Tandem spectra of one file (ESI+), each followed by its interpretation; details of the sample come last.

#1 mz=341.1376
m/z 137.060 (I=100) C8H9O2+
m/z 138.063 (I=6)
m/z 151.076 (I=5) C9H11O2+
m/z 157.065 (I=6) C11H9O+
m/z 175.075 (I=8) C11H11O2+
m/z 187.075 (I=34) C12H11O2+
m/z 189.091 (I=26) C12H13O2+
m/z 199.075 (I=8) C13H11O2+
m/z 217.049 (I=6) C12H9O4+
m/z 217.085 (I=19) C13H13O3+
m/z 219.080 (I=4) C16H11O+
m/z 231.080 (I=11) C17H11O+
m/z 247.075 (I=6) C17H11O2+ (C3H10O3 lost)
m/z 248.082 (I=5)
m/z 251.107 (I=6) C17H15O2+ (C3H6O3 lost)
m/z 259.077 (I=6) C18H11O2+ (C2H10O3 lost)
m/z 261.090 (I=5) C18H13O2+ (C2H8O3 lost)
m/z 263.106 (I=24) C18H15O2+ (C2H6O3 lost)
m/z 270.087 (I=4)
m/z 276.078 (I=5)
m/z 279.101 (I=18) C18H15O3+ (C2H6O2 lost)
m/z 291.101 (I=51) C19H15O3+ (CH6O2 lost)
m/z 292.106 (I=10)
m/z 296.103 (I=10)
m/z 308.104 (I=6)
m/z 311.128 (I=11) C19H19O4+ (CH2O lost)
m/z 323.127 (I=21) C20H19O4+ (H2O lost)
m/z 341.139 (I=4) C20H21O5+ precursor
What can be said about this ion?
The ion is C20H21O5+. Elutes at 553 s.

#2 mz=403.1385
m/z 55.018 (I=19) C3H3O+
m/z 117.070 (I=9) C9H9+
m/z 131.049 (I=28) C9H7O+
m/z 137.060 (I=100) C8H9O2+
m/z 145.065 (I=32) C10H9O+
m/z 149.060 (I=7) C9H9O2+
m/z 151.039 (I=20) C8H7O3+
m/z 159.044 (I=5) C10H7O2+
m/z 163.075 (I=10) C10H11O2+
m/z 167.070 (I=34) C9H11O3+
m/z 173.060 (I=16) C11H9O2+
m/z 177.055 (I=27) C10H9O3+
m/z 179.069 (I=5) C10H11O3+
m/z 181.049 (I=74) C9H9O4+
m/z 189.054 (I=5) C11H9O3+
m/z 191.070 (I=42) C11H11O3+
m/z 194.057 (I=8)
m/z 203.071 (I=5) C12H11O3+
m/z 205.086 (I=9) C12H13O3+
m/z 207.065 (I=16) C11H11O4+
m/z 209.081 (I=15) C11H13O4+
m/z 217.049 (I=13) C12H9O4+
m/z 219.064 (I=21) C12H11O4+
m/z 223.096 (I=11) C12H15O4+
m/z 233.079 (I=18) C13H13O4+
m/z 249.076 (I=8) C13H13O5+
m/z 251.090 (I=15) C13H15O5+
m/z 289.107 (I=12) C16H17O5+
Best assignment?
Likely formula C21H22O8 ([M+H]+, ion C21H23O8+). Elutes at 553 s.

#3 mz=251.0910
m/z 59.049 (I=34) C3H7O+
m/z 68.924 (I=6)
m/z 99.044 (I=6) C5H7O2+
m/z 101.060 (I=10) C5H9O2+
m/z 120.057 (I=67)
m/z 121.065 (I=35) C8H9O+
m/z 131.049 (I=15) C9H7O+
m/z 137.060 (I=8) C8H9O2+
m/z 145.065 (I=11) C10H9O+
m/z 147.044 (I=13) C9H7O2+
m/z 149.023 (I=97) C8H5O3+
m/z 149.059 (I=46) C9H9O2+
m/z 161.096 (I=26) C11H13O+ (C2H2O4 lost)
m/z 162.099 (I=27)
m/z 163.075 (I=10) C10H11O2+ (C3H4O3 lost)
m/z 173.060 (I=10) C11H9O2+ (C2H6O3 lost)
m/z 177.054 (I=74) C10H9O3+ (C3H6O2 lost)
m/z 181.050 (I=22) C9H9O4+ (C4H6O lost)
m/z 189.054 (I=8) C11H9O3+ (C2H6O2 lost)
m/z 191.070 (I=54) C11H11O3+ (C2H4O2 lost)
m/z 209.081 (I=14) C11H13O4+ (C2H2O lost)
m/z 219.065 (I=48) C12H11O4+ (CH4O lost)
m/z 233.081 (I=26) C13H13O4+ (H2O lost)
m/z 251.090 (I=100) C13H15O5+ precursor
Best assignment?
The ion is C13H15O5+. Elutes at 554 s.

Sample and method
Listed for the study as a whole: Bacteria, Fungi
Acquired on: Q Exactive Plus
Preparation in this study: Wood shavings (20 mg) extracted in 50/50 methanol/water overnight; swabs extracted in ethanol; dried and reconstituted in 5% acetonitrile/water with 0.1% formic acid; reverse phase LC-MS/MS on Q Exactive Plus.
Sample metadata: extract: 50% methanol soak; method: reverse phase LC-MS/MS, Q Exactive Plus; material: wood shavings extract
Project: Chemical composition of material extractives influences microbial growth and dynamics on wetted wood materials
